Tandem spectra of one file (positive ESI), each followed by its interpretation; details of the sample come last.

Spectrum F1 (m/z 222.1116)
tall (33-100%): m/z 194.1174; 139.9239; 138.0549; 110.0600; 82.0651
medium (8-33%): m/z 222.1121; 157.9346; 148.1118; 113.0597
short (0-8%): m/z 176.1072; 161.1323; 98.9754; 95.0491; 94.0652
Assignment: The ion is C12H16NO3+. Confidence 0.99. Observed at 258 s.
Peak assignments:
m/z 82.0651 C5H8N+
m/z 94.0652 C6H8N+
m/z 95.0491 C6H7O+
m/z 110.0600 C6H8NO+
m/z 113.0597 C6H9O2+
m/z 138.0549 C7H8NO2+
m/z 148.1118 C10H14N+
m/z 176.1072 C11H14NO+
m/z 194.1174 C11H16NO2+
m/z 222.1121 C12H16NO3+ precursor

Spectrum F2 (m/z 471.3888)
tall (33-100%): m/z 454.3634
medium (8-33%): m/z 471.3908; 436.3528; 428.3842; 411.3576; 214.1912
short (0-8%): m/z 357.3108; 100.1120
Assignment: Likely formula C25H50N4O4 ([M+H]+, ion C25H51N4O4+). Confidence 0.78. Observed at 275 s.
Peak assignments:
m/z 100.1120 C6H14N+
m/z 214.1912 C11H24N3O+
m/z 357.3108 C20H41N2O3+
m/z 411.3576 C24H47N2O3+
m/z 428.3842 C24H50N3O3+
m/z 436.3528 C25H46N3O3+
m/z 454.3634 C25H48N3O4+
m/z 471.3908 C25H51N4O4+ precursor
Ranked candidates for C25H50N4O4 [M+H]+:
NC(=O)NCCCCNCCCCCCNC(=O)CCCCCCCCCCCCC(=O)O (in silico): 0.12
not listed: 0.88

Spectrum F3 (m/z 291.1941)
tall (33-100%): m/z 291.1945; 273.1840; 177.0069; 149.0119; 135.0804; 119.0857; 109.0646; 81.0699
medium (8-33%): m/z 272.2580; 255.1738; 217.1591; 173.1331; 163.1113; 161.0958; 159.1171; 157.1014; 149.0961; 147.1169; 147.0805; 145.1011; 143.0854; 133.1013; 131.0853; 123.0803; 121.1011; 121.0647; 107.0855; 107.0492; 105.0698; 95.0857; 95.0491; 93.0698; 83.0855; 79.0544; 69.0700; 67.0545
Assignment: The ion is C18H27O3+. Confidence 1.00. Observed at 259 s.
Peak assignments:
m/z 67.0545 C5H7+
m/z 69.0700 C5H9+
m/z 79.0544 C6H7+
m/z 81.0699 C6H9+
m/z 83.0855 C6H11+
m/z 93.0698 C7H9+
m/z 95.0491 C6H7O+
m/z 95.0857 C7H11+
m/z 105.0698 C8H9+
m/z 107.0492 C7H7O+
m/z 107.0855 C8H11+
m/z 109.0646 C7H9O+
m/z 119.0857 C9H11+
m/z 121.0647 C8H9O+
m/z 121.1011 C9H13+
m/z 123.0803 C8H11O+
m/z 131.0853 C10H11+
m/z 133.1013 C10H13+
m/z 135.0804 C9H11O+
m/z 143.0854 C11H11+
m/z 145.1011 C11H13+
m/z 147.0805 C10H11O+
m/z 147.1169 C11H15+
m/z 149.0961 C10H13O+
m/z 157.1014 C12H13+
m/z 159.1171 C12H15+
m/z 161.0958 C11H13O+
m/z 163.1113 C11H15O+
m/z 173.1331 C13H17+
m/z 217.1591 C15H21O+
m/z 255.1738 C18H23O+
m/z 273.1840 C18H25O2+
m/z 291.1945 C18H27O3+ precursor

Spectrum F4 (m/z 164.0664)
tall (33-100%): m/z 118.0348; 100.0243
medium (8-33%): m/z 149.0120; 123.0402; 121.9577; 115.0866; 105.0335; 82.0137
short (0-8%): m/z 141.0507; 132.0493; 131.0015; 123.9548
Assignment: Unknown. Observed at 264 s.

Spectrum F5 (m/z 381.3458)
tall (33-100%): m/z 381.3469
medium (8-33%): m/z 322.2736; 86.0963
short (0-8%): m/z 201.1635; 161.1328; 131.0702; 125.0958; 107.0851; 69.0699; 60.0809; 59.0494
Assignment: Tentative composition C23H45N2O2+. Confidence 0.71. Observed at 279 s.
Peak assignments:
m/z 59.0494 C3H7O+
m/z 60.0809 C3H10N+
m/z 69.0699 C5H9+
m/z 86.0963 C5H12N+
m/z 107.0851 C8H11+
m/z 125.0958 C8H13O+
m/z 161.1328 C12H17+
m/z 201.1635 C15H21+
m/z 322.2736 C20H36NO2+
m/z 381.3469 C23H45N2O2+ precursor

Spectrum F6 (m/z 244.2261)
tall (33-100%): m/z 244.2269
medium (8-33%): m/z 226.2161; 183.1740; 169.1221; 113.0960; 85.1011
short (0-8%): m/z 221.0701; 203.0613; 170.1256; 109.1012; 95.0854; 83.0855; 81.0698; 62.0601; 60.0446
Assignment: Likely formula C14H29NO2 ([M+H]+, ion C14H30NO2+). Confidence 0.92. Observed at 259 s.
Peak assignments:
m/z 60.0446 C2H6NO+
m/z 62.0601 C2H8NO+
m/z 81.0698 C6H9+
m/z 83.0855 C6H11+
m/z 85.1011 C6H13+
m/z 95.0854 C7H11+
m/z 109.1012 C8H13+
m/z 113.0960 C7H13O+
m/z 183.1740 C12H23O+
m/z 226.2161 C14H28NO+
m/z 244.2269 C14H30NO2+ precursor
Ranked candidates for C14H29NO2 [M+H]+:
CCCCCCC(=O)CCCCCNCCO (in silico): 0.12
not listed: 0.88

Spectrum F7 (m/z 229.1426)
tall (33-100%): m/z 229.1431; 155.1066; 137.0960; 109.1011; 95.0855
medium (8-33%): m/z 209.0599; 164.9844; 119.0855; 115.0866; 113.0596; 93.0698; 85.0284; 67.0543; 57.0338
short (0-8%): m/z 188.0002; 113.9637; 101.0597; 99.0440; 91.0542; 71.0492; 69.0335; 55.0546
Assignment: Likely formula C12H20O4 ([M+H]+, ion C12H21O4+). Confidence 0.94. Observed at 270 s.
Peak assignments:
m/z 55.0546 C4H7+
m/z 57.0338 C3H5O+
m/z 67.0543 C5H7+
m/z 69.0335 C4H5O+
m/z 71.0492 C4H7O+
m/z 85.0284 C4H5O2+
m/z 91.0542 C7H7+
m/z 93.0698 C7H9+
m/z 95.0855 C7H11+
m/z 99.0440 C5H7O2+
m/z 101.0597 C5H9O2+
m/z 109.1011 C8H13+
m/z 113.0596 C6H9O2+
m/z 119.0855 C9H11+
m/z 137.0960 C9H13O+
m/z 155.1066 C9H15O2+
m/z 229.1431 C12H21O4+ precursor

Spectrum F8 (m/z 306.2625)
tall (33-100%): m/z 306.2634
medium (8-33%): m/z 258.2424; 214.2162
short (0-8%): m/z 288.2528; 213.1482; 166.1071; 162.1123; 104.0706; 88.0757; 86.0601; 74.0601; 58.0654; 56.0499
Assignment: Tentative composition C16H36NO4+. Confidence 0.89. Observed at 285 s.
Peak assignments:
m/z 56.0499 C3H6N+
m/z 58.0654 C3H8N+
m/z 74.0601 C3H8NO+
m/z 86.0601 C4H8NO+
m/z 88.0757 C4H10NO+
m/z 104.0706 C4H10NO2+
m/z 162.1123 C7H16NO3+
m/z 166.1071 C6H16NO4+
m/z 214.2162 C13H28NO+
m/z 258.2424 C15H32NO2+
m/z 288.2528 C16H34NO3+
m/z 306.2634 C16H36NO4+ precursor
Ranked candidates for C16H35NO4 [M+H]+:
3-[decyl(2,3-dihydroxypropyl)amino]propane-1,2-diol, CCCCCCCCCCN(CC(O)CO)CC(O)CO: 0.09
CCCCCCCCCC[N+]([O-])(CCO)CCOCCO (in silico): 0.06
not listed: 0.85

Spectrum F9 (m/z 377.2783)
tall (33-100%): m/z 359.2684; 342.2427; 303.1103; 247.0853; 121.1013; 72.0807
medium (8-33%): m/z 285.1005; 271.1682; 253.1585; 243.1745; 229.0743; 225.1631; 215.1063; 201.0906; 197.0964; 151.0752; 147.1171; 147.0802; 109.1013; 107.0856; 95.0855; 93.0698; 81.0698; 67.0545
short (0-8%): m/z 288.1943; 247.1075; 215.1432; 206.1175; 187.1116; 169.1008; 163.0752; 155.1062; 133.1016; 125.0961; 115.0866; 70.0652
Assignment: Likely formula C22H36N2O3 ([M+H]+, ion C22H37N2O3+). Confidence 0.90. Observed at 279 s.
Peak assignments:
m/z 67.0545 C5H7+
m/z 70.0652 C4H8N+
m/z 72.0807 C4H10N+
m/z 81.0698 C6H9+
m/z 93.0698 C7H9+
m/z 95.0855 C7H11+
m/z 107.0856 C8H11+
m/z 109.1013 C8H13+
m/z 115.0866 C5H11N2O+
m/z 121.1013 C9H13+
m/z 125.0961 C8H13O+
m/z 133.1016 C10H13+
m/z 147.0802 C10H11O+
m/z 147.1171 C11H15+
m/z 151.0752 C9H11O2+
m/z 155.1062 C9H15O2+
m/z 163.0752 C10H11O2+
m/z 169.1008 C13H13+
m/z 187.1116 C13H15O+
m/z 197.0964 C14H13O+
m/z 201.0906 C13H13O2+
m/z 206.1175 C12H16NO2+
m/z 215.1432 C15H19O+
m/z 243.1745 C17H23O+
m/z 342.2427 C22H32NO2+
m/z 359.2684 C22H35N2O2+

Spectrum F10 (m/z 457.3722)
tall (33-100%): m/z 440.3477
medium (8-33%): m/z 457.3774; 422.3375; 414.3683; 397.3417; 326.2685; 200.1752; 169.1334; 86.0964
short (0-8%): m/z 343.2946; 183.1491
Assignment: The ion is best explained as C24H49N4O4+. Observed at 265 s.
Peak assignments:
m/z 86.0964 C5H12N+
m/z 169.1334 C9H17N2O+
m/z 183.1491 C10H19N2O+
m/z 200.1752 C10H22N3O+
m/z 326.2685 C19H36NO3+
m/z 343.2946 C19H39N2O3+
m/z 397.3417 C23H45N2O3+
m/z 414.3683 C23H48N3O3+
m/z 422.3375 C24H44N3O3+
m/z 440.3477 C24H46N3O4+
m/z 457.3774 C24H49N4O4+ precursor

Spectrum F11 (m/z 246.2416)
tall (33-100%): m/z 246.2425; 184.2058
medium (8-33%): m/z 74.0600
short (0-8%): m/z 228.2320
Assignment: Likely formula C14H31NO2 ([M+H]+, ion C14H32NO2+). Confidence 0.94. Observed at 285 s.
Peak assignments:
m/z 74.0600 C3H8NO+
m/z 184.2058 C12H26N+
m/z 228.2320 C14H30NO+
m/z 246.2425 C14H32NO2+ precursor

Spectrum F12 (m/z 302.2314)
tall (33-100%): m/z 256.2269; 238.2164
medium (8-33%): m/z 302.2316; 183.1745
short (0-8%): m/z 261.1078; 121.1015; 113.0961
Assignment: Likely formula C16H31NO4 ([M+H]+, ion C16H32NO4+). Class: Carboxylic acids and derivatives. Confidence 0.92. Observed at 267 s.
Peak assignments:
m/z 113.0961 C7H13O+
m/z 121.1015 C9H13+
m/z 183.1745 C12H23O+
m/z 238.2164 C15H28NO+
m/z 256.2269 C15H30NO2+
m/z 302.2316 C16H32NO4+ precursor

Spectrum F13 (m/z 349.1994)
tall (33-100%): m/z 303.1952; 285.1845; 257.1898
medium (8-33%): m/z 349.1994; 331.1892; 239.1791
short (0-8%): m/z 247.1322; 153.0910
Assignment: Likely formula C20H28O5 ([M+H]+, ion C20H29O5+). Confidence 0.97. Observed at 269 s.
Peak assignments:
m/z 153.0910 C9H13O2+
m/z 239.1791 C18H23+
m/z 247.1322 C15H19O3+
m/z 257.1898 C18H25O+
m/z 285.1845 C19H25O2+
m/z 303.1952 C19H27O3+
m/z 349.1994 C20H29O5+ precursor
Ranked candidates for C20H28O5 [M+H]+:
Gibberellin A53, C=C1CC23CC1(O)CCC2C1(C)CCCC(C)(C(=O)O)C1C3C(=O)O: 0.14
C=C1C(=O)OC23CCC4C(C)(C(=O)O)CCCC4(C)C2CCC1(O)C3: 0.09
not listed: 0.77

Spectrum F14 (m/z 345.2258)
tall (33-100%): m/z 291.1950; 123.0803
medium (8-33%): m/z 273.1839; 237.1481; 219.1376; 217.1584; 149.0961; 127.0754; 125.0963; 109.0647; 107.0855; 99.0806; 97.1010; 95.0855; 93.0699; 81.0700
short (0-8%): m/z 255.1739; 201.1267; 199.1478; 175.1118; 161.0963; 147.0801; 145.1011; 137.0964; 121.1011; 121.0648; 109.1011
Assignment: Likely formula C18H32O6 ([M+H]+, ion C18H33O6+). Confidence 0.96. Observed at 266 s.
Peak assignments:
m/z 81.0700 C6H9+
m/z 93.0699 C7H9+
m/z 95.0855 C7H11+
m/z 97.1010 C7H13+
m/z 99.0806 C6H11O+
m/z 107.0855 C8H11+
m/z 109.0647 C7H9O+
m/z 109.1011 C8H13+
m/z 121.0648 C8H9O+
m/z 121.1011 C9H13+
m/z 123.0803 C8H11O+
m/z 125.0963 C8H13O+
m/z 127.0754 C7H11O2+
m/z 137.0964 C9H13O+
m/z 145.1011 C11H13+
m/z 147.0801 C10H11O+
m/z 149.0961 C10H13O+
m/z 161.0963 C11H13O+
m/z 175.1118 C12H15O+
m/z 199.1478 C15H19+
m/z 217.1584 C15H21O+
m/z 255.1739 C18H23O+
m/z 273.1839 C18H25O2+
m/z 291.1950 C18H27O3+
Ranked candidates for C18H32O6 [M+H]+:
delta14-9-PhytoF, CCC(O)C=CC(O)C1CC(O)C(CCCCCCCC(=O)O)O1: 0.10
delta14-10-PhytoF, CCC(O)C=CC1OC(C(O)CCCCCCCC(=O)O)CC1O: 0.05
FA 18:2+4O, CCC(O)C1CC(O)C(C=CC(O)CCCCCCCC(=O)O)O1: 0.05
not listed: 0.80

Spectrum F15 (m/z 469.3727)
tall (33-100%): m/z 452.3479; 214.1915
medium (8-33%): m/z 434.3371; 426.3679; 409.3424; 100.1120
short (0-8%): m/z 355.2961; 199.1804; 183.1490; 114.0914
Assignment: Tentative composition C25H49N4O4+. Confidence 0.87. Observed at 261 s.
Peak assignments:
m/z 100.1120 C6H14N+
m/z 114.0914 C6H12NO+
m/z 183.1490 C10H19N2O+
m/z 199.1804 C11H23N2O+
m/z 214.1915 C11H24N3O+
m/z 355.2961 C20H39N2O3+
m/z 409.3424 C24H45N2O3+
m/z 426.3679 C24H48N3O3+
m/z 434.3371 C25H44N3O3+
m/z 452.3479 C25H46N3O4+

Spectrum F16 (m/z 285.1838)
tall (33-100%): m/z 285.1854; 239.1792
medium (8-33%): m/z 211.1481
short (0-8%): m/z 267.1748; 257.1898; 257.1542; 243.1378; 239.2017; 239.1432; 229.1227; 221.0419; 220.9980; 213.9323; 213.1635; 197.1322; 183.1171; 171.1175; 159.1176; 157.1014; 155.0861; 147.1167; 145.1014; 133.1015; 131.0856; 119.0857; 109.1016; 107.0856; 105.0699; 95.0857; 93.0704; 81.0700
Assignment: The ion is C19H25O2+. Confidence 1.00. Possibly an in-source product of F13. Observed at 270 s.
Peak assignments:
m/z 81.0700 C6H9+
m/z 93.0704 C7H9+
m/z 95.0857 C7H11+
m/z 105.0699 C8H9+
m/z 107.0856 C8H11+
m/z 109.1016 C8H13+
m/z 119.0857 C9H11+
m/z 131.0856 C10H11+
m/z 133.1015 C10H13+
m/z 145.1014 C11H13+
m/z 147.1167 C11H15+
m/z 155.0861 C12H11+
m/z 157.1014 C12H13+
m/z 159.1176 C12H15+
m/z 171.1175 C13H15+
m/z 183.1171 C14H15+
m/z 197.1322 C15H17+
m/z 211.1481 C16H19+
m/z 213.1635 C16H21+
m/z 229.1227 C15H17O2+
m/z 239.1432 C17H19O+
m/z 239.1792 C18H23+
m/z 243.1378 C16H19O2+
m/z 257.1542 C17H21O2+
m/z 257.1898 C18H25O+
m/z 267.1748 C19H23O+
m/z 285.1854 C19H25O2+ precursor

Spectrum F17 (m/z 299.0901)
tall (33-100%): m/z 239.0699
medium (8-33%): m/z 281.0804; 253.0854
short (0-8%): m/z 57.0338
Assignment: The ion is C17H15O5+. Confidence 1.00. Observed at 282 s.
Peak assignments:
m/z 57.0338 C3H5O+
m/z 239.0699 C15H11O3+
m/z 253.0854 C16H13O3+
m/z 281.0804 C17H13O4+

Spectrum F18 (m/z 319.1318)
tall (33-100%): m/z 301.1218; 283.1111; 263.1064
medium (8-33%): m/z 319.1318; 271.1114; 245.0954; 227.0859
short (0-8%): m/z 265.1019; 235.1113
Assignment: The ion is C21H19O3+. Confidence 0.98. Observed at 260 s.
Peak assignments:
m/z 227.0859 C18H11+
m/z 235.1113 C17H15O+
m/z 245.0954 C18H13O+
m/z 263.1064 C18H15O2+
m/z 265.1019 C21H13+
m/z 271.1114 C20H15O+
m/z 283.1111 C21H15O+
m/z 301.1218 C21H17O2+
m/z 319.1318 C21H19O3+ precursor

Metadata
Source: Elephas maximus
Mass spectrometer: Q Exactive
Method: LC-MS/MS, Q Exactive, DDA
Extract: 50% methanol
Material: feces
Title: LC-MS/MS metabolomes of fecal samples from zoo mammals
Tags: Feces
